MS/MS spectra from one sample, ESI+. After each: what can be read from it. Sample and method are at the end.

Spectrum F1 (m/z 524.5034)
(82.0658, 5) C5H8N+
(250.2531, 40) C17H32N+
(252.2688, 12) C17H34N+
(264.2685, 100) C18H34N+
(268.2636, 4) C17H34NO+
(282.2791, 10) C18H36NO+
(506.4926, 9) C33H64NO2+
Interpretation: Fragments are those of a ceramide. Mass fits Cer 33:1;O2, C33H65NO3, as [M+H]+. Elutes at 556 s.

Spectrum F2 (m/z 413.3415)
(81.0706, 23) C6H9+
(83.0860, 9) C6H11+
(95.0860, 30) C7H11+
(105.0702, 10) C8H9+
(107.0859, 15) C8H11+
(109.1015, 25) C8H13+
(119.0855, 13) C9H11+
(121.1015, 23)
(123.1168, 10) C9H15+
(133.1011, 18) C10H13+
(135.1169, 25) C10H15+
(147.1169, 20) C11H15+
(149.1326, 19) C11H17+
(161.1323, 24) C12H17+
(163.1477, 8) C12H19+
(175.1482, 21) C13H19+
(189.1636, 13) C14H21+
(201.1635, 16) C15H21+
(203.1795, 18) C15H23+
(215.1793, 28) C16H23+
(229.1955, 10) C17H25+
(243.2109, 20) C18H27+
(257.2265, 15) C19H29+
(277.2168, 9) C18H29O2+
(303.2316, 9) C20H31O2+
(331.2625, 11) C22H35O2+
(345.2375, 20)
(413.3411, 100) C28H45O2+ precursor
Interpretation: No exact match. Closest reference: ChenoDeoxyCholic acid, CC(CCC(=O)O)C1CCC2C3C(O)CC4CC(O)CCC4(C)C3CCC12C ([M+H-2H2O]+ 357.2788), shifted by +56.0626 (+C4H8). That gives C28H45O2+. The formula is firmer than the structure. Elutes at 400 s.

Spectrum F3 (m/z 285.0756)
(165.0183, 65) C8H5O4+
(183.0289, 100) C8H7O5+
(191.0342, 4) C10H7O4+
(253.1460, 8)
(285.0761, 33) C16H13O5+ precursor
Interpretation: Ion formula C16H13O5+; adduct and structure open. Elutes at 324 s.

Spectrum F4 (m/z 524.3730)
(81.0709, 7) C6H9+
(95.0861, 11) C7H11+
(107.9353, 7)
(109.1017, 16) C8H13+
(149.0963, 6) C10H13O+
(165.0912, 100) C10H13O2+
(179.0706, 26) C10H11O3+
(205.1224, 15) C13H17O2+
(243.8398, 6)
(278.8201, 7)
(315.2269, 8)
(443.3520, 24) C29H47O3+
Interpretation: Ion C33H50NO4+; neutral C33H49NO4, RDBE 10; structure open. Elutes at 441 s.

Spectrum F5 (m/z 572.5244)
(81.0704, 6) C6H9+
(83.0861, 5) C6H11+
(86.0605, 9) C4H8NO+
(93.0704, 4) C7H9+
(95.0860, 6) C7H11+
(97.1017, 5) C7H13+
(121.1011, 4)
(252.2686, 14) C17H34N+
(264.2686, 55) C18H34N+
(265.2525, 14) C18H33O+
(270.2789, 7) C17H36NO+
(272.2582, 7) C16H34NO2+
(282.2790, 100) C18H36NO+
(300.2897, 31) C18H38NO2+
(518.4954, 4) C34H64NO2+
(536.5032, 17) C34H66NO3+
(554.5145, 92) C34H68NO4+
(572.5279, 8) C34H70NO5+ precursor
Interpretation: Ion formula C34H70NO5+; adduct and structure open. Elutes at 533 s.

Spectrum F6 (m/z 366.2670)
(81.0704, 13) C6H9+
(83.0863, 5) C6H11+
(95.0862, 13) C7H11+
(97.1016, 7) C7H13+
(105.9960, 9) C2H4NO2S+
(109.1015, 9) C8H13+
(124.0065, 60) C2H6NO3S+
(266.2846, 13) C18H36N+
(348.2567, 100) C18H38NO3S+
(366.2667, 30) C18H40NO4S+ precursor
Interpretation: C18H40NO4S+; most likely C18H39NO4S as [M+H]+. No structure assigned. Class: Organic sulfonic acids and derivatives. Elutes at 354 s.
Chance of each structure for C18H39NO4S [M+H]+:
- 2-amino-3-hydroxy-octadecane-1-sulfonate, CCCCCCCCCCCCCCCC(O)C(N)CS(=O)(=O)O 0.49
- other 0.51

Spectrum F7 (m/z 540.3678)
(81.0704, 7) C6H9+
(93.0704, 6) C7H9+
(95.0862, 7) C7H11+
(104.1076, 5) C5H14NO+
(107.0862, 6) C8H11+
(109.1013, 10) C8H13+
(120.0810, 76) C8H10N+
(121.1012, 6)
(131.0856, 7) C10H11+
(135.1172, 8) C10H15+
(149.1328, 5) C11H17+
(159.1169, 7) C12H15+
(161.1324, 9) C12H17+
(166.0864, 100) C9H12NO2+
(171.1179, 5)
(182.0817, 14) C9H12NO3+
(185.1324, 6) C14H17+
(215.1797, 15) C16H23+
(229.1597, 9) C16H21O+
(229.1955, 7) C17H25+
(248.1284, 6) C14H18NO3+
(321.2576, 27) C24H33+
(339.2675, 38) C24H35O+
(352.3005, 6)
(366.3152, 12)
(381.3232, 6)
(504.3477, 88) C33H46NO3+
(523.3888, 16)
Interpretation: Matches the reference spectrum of Phenylalanine conjugated chenodeoxycholic acid. Formula C33H49NO5, ion [M+H]+, structure c1cccc(CC(NC(=O)CCC(C)C2CCC3C4C(O)CC5CC(O)CCC5(C)C4CCC23C)C(=O)O)c1. Alternative with the same formula: Phe-DCA (CC(CCC(=O)NC(Cc1ccccc1)C(=O)O)C1CCC2C3CCC4CC(O)CCC4(C)C3CC(O)C12C). Class: Lipids and lipid-like molecules > Steroids and steroid derivatives. Elutes at 359 s.

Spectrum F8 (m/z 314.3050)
(76.0764, 9)
(79.0552, 5)
(81.0704, 13) C6H9+
(83.0861, 18) C6H11+
(85.1015, 5) C6H13+
(95.0858, 23) C7H11+
(97.1017, 20) C7H13+
(109.1015, 12) C8H13+
(110.1047, 6)
(123.1173, 10) C9H15+
(133.1022, 4)
(150.1368, 5)
(153.1274, 6)
(162.1368, 6)
(268.0963, 7)
(279.2330, 8)
(296.2946, 18) C19H38NO+
(297.2786, 71) C19H37O2+
(314.3058, 100) C19H40NO2+ precursor
Interpretation: Formula C19H39NO2, ion [M+H]+. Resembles Heptadecanoyl Ethanolamide (C(=O)(CCCCCCCCCCCCCCCC)NCCO) but not peak for peak; possibly an isomer. The spectrum does not place double bonds or branches. Elutes at 421 s.

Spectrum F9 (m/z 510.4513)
(104.1075, 6) C5H14NO+
(149.0962, 61) C10H13O+
(175.1125, 8) C12H15O+
(184.0737, 11) C9H12O4+•
(189.1274, 100) C13H17O+
(203.1433, 12) C14H19O+
(411.3622, 31) C29H47O+
(429.3724, 5) C29H49O2+
Interpretation: The ion is best explained as C31H60NO4+. Elutes at 365 s.

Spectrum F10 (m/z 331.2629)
(79.0550, 8) C6H7+
(81.0704, 18) C6H9+
(91.0548, 10) C7H7+
(93.0704, 17) C7H9+
(95.0861, 24) C7H11+
(105.0703, 6) C8H9+
(107.0860, 14) C8H11+
(109.1015, 7) C8H13+
(119.0857, 12) C9H11+
(121.1013, 15)
(131.0859, 9) C10H11+
(133.1009, 16) C10H13+
(135.1172, 7) C10H15+
(145.1014, 12) C11H13+
(147.1173, 10) C11H15+
(159.1168, 7) C12H15+
(161.1322, 6) C12H17+
(163.1485, 6) C12H19+
(171.1165, 6) C13H15+
(175.1481, 6) C13H19+
(201.1274, 9) C14H17O+
(217.1952, 12) C16H25+
(233.1544, 7) C15H21O2+
(247.1688, 9) C16H23O2+
(271.2417, 10) C20H31+
(295.2403, 11)
(313.2516, 13)
(331.2631, 100) C22H35O2+ precursor
Interpretation: Ion formula C22H35O2+; adduct and structure open. Class: Fatty Acyls. Elutes at 457 s.

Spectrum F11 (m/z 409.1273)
(107.0495, 58) C7H7O+
(147.1164, 4) C11H15+
(149.0234, 5) C8H5O3+
(153.0546, 46) C8H9O3+
(159.1171, 6) C12H15+
(163.0388, 14) C9H7O3+
(167.0339, 27) C8H7O4+
(179.0340, 77) C9H7O4+
(193.0495, 14) C10H9O4+
(197.0445, 76) C9H9O5+
(209.0435, 14)
(213.1633, 4)
(229.0857, 13) C14H13O3+
(257.0807, 33) C15H13O4+
(269.0805, 10) C16H13O4+
(285.0758, 11) C16H13O5+
(287.0917, 5) C16H15O5+
(303.0862, 50) C16H15O6+
(315.0862, 100) C17H15O6+
(337.2512, 4)
(355.2628, 23)
(356.2668, 10)
(373.2738, 7)
Interpretation: C23H21O7+; most likely C23H20O7 as [M+H]+. No structure assigned. Class: Diarylheptanoids. Elutes at 314 s.

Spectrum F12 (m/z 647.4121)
(165.0910, 26) C10H13O2+
(199.0220, 5) C6H8NaO6+
(471.3811, 100) C29H52NaO3+
(647.4134, 55) C35H60NaO9+ precursor
Interpretation: C35H60NaO9+; most likely C35H60O9 as [M+Na]+. No structure assigned. Elutes at 425 s.

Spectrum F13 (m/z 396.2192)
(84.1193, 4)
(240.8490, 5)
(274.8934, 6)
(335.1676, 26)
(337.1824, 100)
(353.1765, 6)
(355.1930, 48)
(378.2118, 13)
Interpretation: Unassigned. Elutes at 400 s.

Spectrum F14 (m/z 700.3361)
(124.0758, 11) C7H10NO+
(134.0966, 15) C9H12N+
(136.1117, 7) C9H14N+
(162.0917, 8) C10H12NO+
(180.1018, 100) C10H14NO2+
(205.1335, 11) C12H17N2O+
(236.7530, 4)
(243.1494, 54) C15H19N2O+
(271.1446, 7)
(273.0900, 9)
(285.0903, 16)
(285.1594, 56)
(287.1061, 43)
(303.1702, 43) C17H23N2O3+
(318.2997, 5) C18H40NO3+
(330.2183, 7) C19H28N3O2+
(398.1784, 9) C23H28NO3S+
(410.1743, 95) C19H28N3O5S+
(410.2247, 7) C15H32N5O8+
(450.1631, 5) C19H24N5O8+
(451.1754, 6) C26H27O7+
(575.2519, 34)
Interpretation: C35H50N5O8S+; most likely C35H49N5O8S as [M+H]+. No structure assigned. Class: Tetrapyrroles and derivatives. Elutes at 307 s.
Chance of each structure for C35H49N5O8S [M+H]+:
- CCC1=C(C)C(Cc2[nH]c(Cc3[nH]c(CC4NC(=O)C(C)=C4CC)c(C)c3CCC(=O)O)c(CCC(=O)NCCS(=O)(=O)O)c2C)NC1=O (in silico) 0.06
- CCC1=C(C)C(Cc2[nH]c(Cc3[nH]c(CC4NC(=O)C(C)=C4CC)c(C)c3CCC(=O)NCCS(=O)(=O)O)c(CCC(=O)O)c2C)NC1=O (in silico) 0.05
- other 0.89

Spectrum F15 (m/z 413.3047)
(81.0705, 19) C6H9+
(95.0860, 22) C7H11+
(105.0705, 12) C8H9+
(107.0861, 17) C8H11+
(109.1016, 14) C8H13+
(119.0857, 13) C9H11+
(121.1013, 11)
(131.0858, 14) C10H11+
(133.1012, 13) C10H13+
(143.0852, 14) C11H11+
(145.1012, 31) C11H13+
(147.1168, 17) C11H15+
(157.1012, 46) C12H13+
(159.1167, 26) C12H15+
(169.1012, 16) C13H13+
(171.1170, 15) C13H15+
(183.1174, 17) C14H15+
(185.1322, 13) C14H17+
(197.1326, 31) C15H17+
(199.1478, 15) C15H19+
(211.1482, 34) C16H19+
(213.1642, 18) C16H21+
(225.1640, 22) C17H21+
(239.1787, 14) C18H23+
(253.1956, 18) C19H25+
(349.1424, 13)
(395.2943, 74) C27H39O2+
(413.3067, 100) C27H41O3+ precursor
Interpretation: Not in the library, but it fragments like 9-acetyl-17-hydroxy-10,14-dimethyl-20-oxahexacyclo[11.9.0.0<2,10>.0<4,9>.0<14, 19>.0<19,21>]docosane (CC(=O)C12CCCCC1CC1C3CC4OC45CC(O)CCC5(C)C3CCC12C) offset by +26.0157 = +C2H2. Ion C27H41O3+, neutral C27H40O3. Treat the relationship as a lead only. Elutes at 319 s.

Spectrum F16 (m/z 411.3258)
(81.0706, 22) C6H9+
(93.0705, 13) C7H9+
(95.0858, 35) C7H11+
(107.0862, 29) C8H11+
(109.1016, 26) C8H13+
(119.0862, 14) C9H11+
(121.1014, 27)
(133.1015, 16) C10H13+
(135.1171, 36) C10H15+
(145.1012, 16) C11H13+
(147.1165, 30) C11H15+
(149.1324, 26) C11H17+
(159.1174, 12) C12H15+
(161.1323, 35) C12H17+
(163.1483, 14) C12H19+
(173.1329, 19) C13H17+
(175.1479, 23) C13H19+
(187.1487, 16) C14H19+
(201.1642, 22) C15H21+
(213.1638, 11) C16H21+
(215.1789, 24) C16H23+
(227.1787, 13) C17H23+
(255.2103, 17) C19H27+
(257.2263, 27) C19H29+
(283.2390, 10)
(337.2900, 12) C25H37+
(358.2833, 20)
(411.3239, 100) C28H43O2+ precursor
Interpretation: Ion formula C28H43O2+; adduct and structure open. Elutes at 356 s.

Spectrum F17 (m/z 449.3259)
(81.0704, 16) C6H9+
(95.0861, 29) C7H11+
(105.0703, 12) C8H9+
(107.0858, 14) C8H11+
(109.1014, 13) C8H13+
(121.1014, 8)
(135.0803, 28)
(135.1169, 11) C10H15+
(145.1013, 15) C11H13+
(147.1167, 14) C11H15+
(159.1166, 18) C12H15+
(161.0956, 8)
(161.1323, 13) C12H17+
(173.1321, 9) C13H17+
(175.1115, 39) C12H15O+
(187.1480, 10) C14H19+
(189.1272, 15) C13H17O+
(199.1480, 15) C15H19+
(213.1637, 16) C16H21+
(227.1794, 9) C17H23+
(241.1948, 13) C18H25+
(255.2102, 9)
(271.2060, 12) C19H27O+
(299.2360, 12)
(377.2862, 10)
(395.2941, 57) C27H39O2+
(413.3051, 100) C27H41O3+
(431.3181, 20)
Interpretation: Level 3: related to the [M+H-H2O]+ ion of cholic acid, CC(CCC(=O)O)C1CCC2C3C(O)CC4CC(O)CCC4(C)C3CC(O)C12C, with +C3H6O (+58.0419 Da). Ion formula C27H45O5+. Treat the relationship as a lead only. Elutes at 325 s.

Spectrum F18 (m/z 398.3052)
(81.0705, 10) C6H9+
(93.0703, 5) C7H9+
(95.0860, 7) C7H11+
(107.0859, 7) C8H11+
(109.1015, 4) C8H13+
(119.0857, 4) C9H11+
(121.1014, 7)
(133.1013, 6) C10H13+
(135.1170, 11) C10H15+
(147.1170, 7) C11H15+
(149.1325, 8) C11H17+
(161.1325, 7) C12H17+
(175.1483, 11) C13H19+
(181.1224, 6) C11H17O2+
(189.1638, 10) C14H21+
(195.1381, 14) C12H19O2+
(201.1638, 8) C15H21+
(203.1796, 7) C15H23+
(215.1795, 13) C16H23+
(221.1538, 4) C14H21O2+
(229.1951, 12) C17H25+
(243.2108, 12) C18H27+
(321.2577, 20) C24H33+
(339.2683, 37) C24H35O+
(357.2789, 100) C24H37O2+
Interpretation: Ion formula probably C26H40NO2+. Elutes at 347 s.

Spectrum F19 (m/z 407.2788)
(81.0705, 14) C6H9+
(93.0703, 24) C7H9+
(95.0860, 52) C7H11+
(105.0700, 9) C8H9+
(107.0860, 12) C8H11+
(109.1014, 12) C8H13+
(119.0861, 10) C9H11+
(121.1015, 10)
(131.0856, 7) C10H11+
(135.1163, 9) C10H15+
(145.1011, 11) C11H13+
(159.1167, 14) C12H15+
(173.1321, 8) C13H17+
(185.1321, 8) C14H17+
(193.0497, 39) C10H9O4+
(199.1481, 7) C15H19+
(213.1637, 19) C16H21+
(215.1787, 10) C16H23+
(245.1540, 8) C16H21O2+
(261.1851, 10) C17H25O2+
(307.2418, 11) C23H31+
(313.1078, 18)
(325.2537, 10) C23H33O+
(335.2366, 34) C24H31O+
(343.2632, 10) C23H35O2+
(353.2475, 100) C24H33O2+
(371.2582, 42) C24H35O3+
(407.2823, 17) C24H39O5+ precursor
Interpretation: C24H39O5+; most likely C24H38O5 as [M+H]+. No structure assigned. Class: Steroids and steroid derivatives. Elutes at 341 s.
Chance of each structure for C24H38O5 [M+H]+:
- CC(CCC(=O)O)C1CCC2C3C(=O)C(O)C4CC(O)CCC4(C)C3CCC12C 0.14
- 3alpha,12beta-Dihydroxy-11-oxo-5beta-cholan-24-oic Acid, CC(CCC(=O)O)C1CCC2C3CCC4CC(O)CCC4(C)C3C(=O)C(O)C12C 0.06
- 7-Ketodeoxycholic acid, CC(CCC(=O)O)C1CCC2C3C(=O)CC4CC(O)CCC4(C)C3CC(O)C12C 0.04
- CC(CCC(=O)O)C1CCC2C3CCC4CC(O)CCC4(C)C3CC(=O)OC12C 0.04
- other 0.72

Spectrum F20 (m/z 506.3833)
(79.0550, 4) C6H7+
(86.0970, 49) C5H12N+
(95.0861, 7) C7H11+
(107.0858, 6) C8H11+
(119.0858, 4) C9H11+
(132.1020, 70) C6H14NO2+
(133.1009, 4) C10H13+
(135.1173, 7) C10H15+
(147.1167, 6) C11H15+
(159.1167, 9) C12H15+
(161.1333, 4) C12H17+
(187.1490, 4) C14H19+
(201.1663, 5)
(203.1416, 5)
(203.1808, 5)
(211.1473, 5)
(214.1439, 8) C11H20NO3+
(215.1796, 9) C16H23+
(225.1625, 4)
(290.0111, 5)
(294.8052, 5)
(321.2581, 23)
(326.3776, 6) C22H48N+
(339.2696, 27)
(470.2989, 7)
(470.3632, 100) C30H48NO3+
(488.3726, 6) C30H50NO4+
Interpretation: C30H52NO5+; most likely C30H51NO5 as [M+H]+. No structure assigned. Class: Steroids and steroid derivatives. Elutes at 355 s.
Chance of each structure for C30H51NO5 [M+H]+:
- leucinodeoxycholic acid, CC(C)CC(NC(=O)CCC(C)C1CCC2C3CCC4CC(O)CCC4(C)C3CC(O)C12C)C(=O)O 0.49
- Ile-DCA, CCC(C)C(NC(=O)CCC(C)C1CCC2C3CCC4CC(O)CCC4(C)C3CC(O)C12C)C(=O)O 0.11
- Leucine conjugated chenodeoxycholic acid, CC(C)CC(NC(=O)CCC(C)C1CCC2C3C(O)CC4CC(O)CCC4(C)C3CCC12C)C(=O)O 0.03
- other 0.37

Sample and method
Species: Mus musculus
Acquired on: Q Exactive
Study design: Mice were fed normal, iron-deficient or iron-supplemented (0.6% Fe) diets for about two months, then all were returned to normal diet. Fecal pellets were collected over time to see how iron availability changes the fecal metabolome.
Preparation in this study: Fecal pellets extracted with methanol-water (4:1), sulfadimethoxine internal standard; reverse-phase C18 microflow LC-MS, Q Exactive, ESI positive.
This injection: extract: methanol-water (4:1); health: healthy; diet phase: returned to normal diet; method: C18 reverse phase, ESI positive, Q Exactive, microflow; treatment: iron-supplemented diet (0.6% Fe); material: feces; time: day 96
Data set: 09182020 Mouse diet study microflow
Accession: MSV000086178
